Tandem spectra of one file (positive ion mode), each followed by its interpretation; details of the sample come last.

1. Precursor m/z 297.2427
81.069 27 C6H9+
91.053 39 C7H7+
93.068 41
95.086 100 C7H11+
97.063 19
105.070 27 C8H9+ loss of C10H24O3
107.084 32
109.101 47 C8H13+ loss of C10H20O3
111.081 27 C7H11O+ loss of C11H22O2
119.087 36
121.101 63 C9H13+ loss of C9H20O3
133.100 22
135.117 45 C10H15+ loss of C8H18O3
139.109 22
145.107 23
149.131 37
159.117 22 C12H15+ loss of C6H18O3
161.131 24
Identity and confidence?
Ion formula C18H33O3+; adduct and structure open. (p = 1.00). RT = 2.9 min

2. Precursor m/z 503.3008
105.069 48 C8H9+
121.101 46 C9H13+
133.101 52 C10H13+
135.116 44 C10H15+
143.085 45 C11H11+
145.102 52 C11H13+
147.117 55 C11H15+
159.117 100 C12H15+
161.131 100
173.132 83 C13H17+
175.149 60 C13H19+
177.163 54
185.132 55 C14H17+
187.149 78 C14H19+
199.148 51 C15H19+
201.167 49
215.143 45 C15H19O+
233.153 45 C15H21O2+
Which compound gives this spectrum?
Ion formula C29H43O7+; adduct and structure open. (p = 0.97). RT = 2.6 min

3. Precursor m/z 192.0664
91.054 6 C7H7+ loss of C3H3NO3
92.059 4
104.049 4 C7H6N+ loss of C3H4O3
105.073 4
117.059 5
118.064 15
128.049 98 C9H6N+ loss of CH2O2 + H2O
129.051 11
132.043 22
146.060 100 C9H8NO+ loss of CH2O2
147.063 7
What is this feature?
Ion formula C10H10NO3+; adduct and structure open. Another ion of the same compound would help confirm this. (p = 0.95). RT = 1.9 min

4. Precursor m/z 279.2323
79.055 14 C6H7+
81.066 15
93.070 18 C7H9+ loss of C11H22O2
95.058 12
95.085 100 C7H11+ loss of C11H20O2
105.064 13
107.085 15 C8H11+ loss of C10H20O2
109.102 41
119.085 15 C9H11+ loss of C9H20O2
121.101 16 C9H13+ loss of C9H18O2
123.117 27 C9H15+ loss of C9H16O2
131.092 10
133.101 12 C10H13+ loss of C8H18O2
145.103 18
149.026 12
149.131 13
187.149 19
261.207 11
Annotation?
Ion formula C18H31O2+; adduct and structure open. (p = 1.00). RT = 5.1 min

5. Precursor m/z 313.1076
91.053 7
107.051 12
107.086 8 C8H11+
109.103 8
129.071 10
143.088 6
181.101 10 C14H13+ loss of C4H4O5
183.076 7
211.076 100 C14H11O2+ loss of C4H6O3
211.113 15 C15H15O+ loss of C3H2O4
212.078 23
225.090 9 C15H13O2+ loss of C3H4O3
226.092 6
253.086 85 C16H13O3+ loss of C2H4O2
254.088 21
254.141 8
265.085 9 C17H13O3+ loss of CH4O2
266.086 7
Annotation?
Ion formula C18H17O5+; adduct and structure open. (p = 0.97). RT = 2.3 min

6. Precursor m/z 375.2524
91.052 11
95.084 16
108.920 16
109.103 19
119.088 11
123.080 16 C8H11O+
135.082 15
149.059 15 C9H9O2+
149.097 13 C10H13O+
151.045 12
151.076 100 C9H11O2+
152.080 11
163.074 19
175.114 12
177.090 15 C11H13O2+ loss of C12H22O2
191.107 38 C12H15O2+ loss of C11H20O2
205.126 19
315.175 10
Which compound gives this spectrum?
Ion formula C23H35O4+; adduct and structure open. (p = 0.94). RT = 4.0 min

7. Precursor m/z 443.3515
95.085 50 C7H11+
107.085 57 C8H11+
109.101 50 C8H13+
119.085 58
121.101 63 C9H13+
133.102 99 C10H13+
135.117 51 C10H15+
145.101 55 C11H13+
147.117 94 C11H15+
161.132 68 C12H17+
173.132 76 C13H17+
175.149 83
177.164 82 C13H21+
187.149 100 C14H19+
189.164 61 C14H21+
199.149 48 C15H19+
201.164 56 C15H21+
425.340 54 C29H45O2+ loss of H2O
Which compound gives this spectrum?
Level 3: related to the [M+H]+ ion of Betulonic acid, C=C(C)C1CCC2(C(=O)O)CCC3(C)C(CCC4C5(C)CCC(=O)C(C)(C)C5CCC43C)C12, with -C (-12.0000 Da). Ion C29H47O3+, neutral C29H46O3. The formula is firmer than the structure. RT = 3.3 min

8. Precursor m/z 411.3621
95.084 43
107.086 54 C8H11+
109.101 96 C8H13+
119.085 39 C9H11+
121.101 76 C9H13+
133.101 79 C10H13+
135.117 56 C10H15+
147.117 56 C11H15+
149.132 56 C11H17+
161.134 74
163.148 39 C12H19+
175.148 100 C13H19+
177.164 64 C13H21+
189.164 82 C14H21+
191.180 67 C14H23+
201.165 53 C15H21+
203.180 93 C15H23+
215.179 47 C16H23+ loss of C13H24O
Best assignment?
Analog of Soyaspongenol C (CC1(C)C=CC2(C)CCC3(C)C(=CCC4C5(C)CCC(O)C(C)(CO)C5CCC43C)C2C1); mass difference -30.0106, -CH2O. Ion C29H47O+, neutral C29H46O. Treat the relationship as a lead only. RT = 5.7 min

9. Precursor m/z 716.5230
119.084 7
125.000 10 C2H6O4P+
133.096 5
147.116 5
165.083 7
184.074 100 C5H15NO4P+
239.237 5 C16H31O+
265.265 5
268.264 5 C17H34NO+
282.282 5
291.196 5 C18H27O3+
342.222 5 C25H28N+
575.501 20 C37H67O4+ loss of C2H8NO4P
576.509 7 C33H71NO4P+ loss of C6H4O4
577.519 10 C37H69O4+ loss of C2H6NO4P
713.532 10
713.973 6
714.539 6
Identity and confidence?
Ion formula C39H75NO8P+; adduct and structure open. (p = 1.00). RT = 6.8 min

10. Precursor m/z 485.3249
119.087 41
133.102 71
145.100 71 C11H13+
147.119 47
159.117 77 C12H15+
161.132 58 C12H17+
163.147 44
171.118 43
173.132 91 C13H17+
175.149 100 C13H19+
185.133 45 C14H17+
187.149 76 C14H19+
189.165 48 C14H21+
199.147 45
215.144 49 C15H19O+
219.140 57
407.294 40
439.321 45
Identity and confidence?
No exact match. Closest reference: Machaerogenin, CC1(CO)CC2C3=CCC4C5(C)CCC(O)C(C)(C)C5CCC4(C)C3(C)CCC23CC1OC3=O ([M+H]+ 471.3469), shifted by +13.9793 (+O -H2). Formula C30H44O5, [M+H]+. The scaffold is a hypothesis. RT = 2.7 min

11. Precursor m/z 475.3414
119.085 31 C9H11+
131.085 24 C10H11+
133.102 28 C10H13+
145.101 47 C11H13+
147.117 39 C11H15+
149.096 39
159.117 42 C12H15+
161.132 39 C12H17+
173.133 53 C13H17+
175.149 62 C13H19+
185.133 63 C14H17+
187.148 100 C14H19+
189.164 28 C14H21+
191.143 26 C13H19O+
199.149 28 C15H19+
201.163 46 C15H21+
205.160 31
233.155 65
Annotation?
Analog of ilexgeninA (CC1CCC2(C(=O)O)CCC3(C)C(=CCC4C5(C)CCC(O)C(C)(C(=O)O)C5CCC43C)C2C1(C)O); mass difference -27.9949, -CO. So [M+H]+ of C29H46O5. The scaffold is a hypothesis. RT = 2.7 min

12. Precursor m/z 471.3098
109.101 32 C8H13+
119.085 64 C9H11+
131.084 33
133.103 35
145.098 38
147.118 35 C11H15+
157.101 33 C12H13+
159.117 78 C12H15+
161.132 48 C12H17+
163.147 37 C12H19+
173.132 100 C13H17+
175.149 69 C13H19+
187.148 77 C14H19+
189.163 28 C14H21+
191.144 41 C13H19O+
199.151 38
201.165 35 C15H21+
219.136 28
Identity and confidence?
Ion formula C29H43O5+; adduct and structure open. (p = 1.00). RT = 2.6 min

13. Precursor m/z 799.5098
371.259 7 C24H35O3+
411.251 100
412.252 28
413.261 6
437.192 16
Best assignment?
Ion formula C48H72NaO8+; adduct and structure open. Class: Steroids and steroid derivatives. (p = 1.00). RT = 3.1 min

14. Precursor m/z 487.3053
107.086 38 C8H11+
119.085 51 C9H11+
133.102 87 C10H13+
145.100 62 C11H13+
147.117 53 C11H15+
157.103 43
159.117 82 C12H15+
161.132 73 C12H17+
171.117 55 C13H15+
173.132 95 C13H17+
175.149 33 C13H19+
185.133 78 C14H17+
187.148 100 C14H19+
199.148 78 C15H19+
213.165 33 C16H21+
219.138 32 C14H19O2+
233.154 38
423.287 39 C28H39O3+ loss of CH2O2 + H2O
What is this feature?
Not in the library, but it fragments like ilexgeninA (CC1CCC2(C(=O)O)CCC3(C)C(=CCC4C5(C)CCC(O)C(C)(C(=O)O)C5CCC43C)C2C1(C)O) offset by -16.0313 = -CH4. Formula C29H42O6, [M+H]+. Treat the relationship as a lead only. RT = 2.6 min

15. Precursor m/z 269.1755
91.053 39
95.085 33 C7H11+ loss of C8H14O4
105.069 81
107.085 71 C8H11+ loss of C7H14O4
109.065 40 C7H9O+ loss of C8H16O3
109.100 61 C8H13+ loss of C7H12O4
119.086 60 C9H11+ loss of C6H14O4
121.101 59 C9H13+ loss of C6H12O4
131.085 36 C10H11+ loss of C5H14O4
133.100 99 C10H13+ loss of C5H12O4
135.081 46 C9H11O+ loss of C6H14O3
145.102 65 C11H13+ loss of C4H12O4
147.118 52 C11H15+ loss of C4H10O4
159.116 62 C12H15+ loss of C3H10O4
173.133 56 C13H17+ loss of C2H8O4
179.108 100 C11H15O2+ loss of C4H10O2
191.145 42
233.154 33 C15H21O2+ loss of 2 H2O
Which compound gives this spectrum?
Ion formula C15H25O4+; adduct and structure open. Class: Prenol lipids. (p = 1.00). RT = 1.8 min.
Chance of each structure for C15H24O4 [M+H]+: Deoxydihydro-artemisinin, CC1CCC2C(C)C(O)OC3OC4(C)CCC1C32O4 0.06; CC1CCC2C(C)COC3OC4(C)CCC1C32OO4 0.04; other 0.90

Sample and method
Source: Mus musculus
MS platform: impact
This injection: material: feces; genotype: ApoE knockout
Project: ApoE-Knockout Mice Hypoxia Antibiotics
Accession: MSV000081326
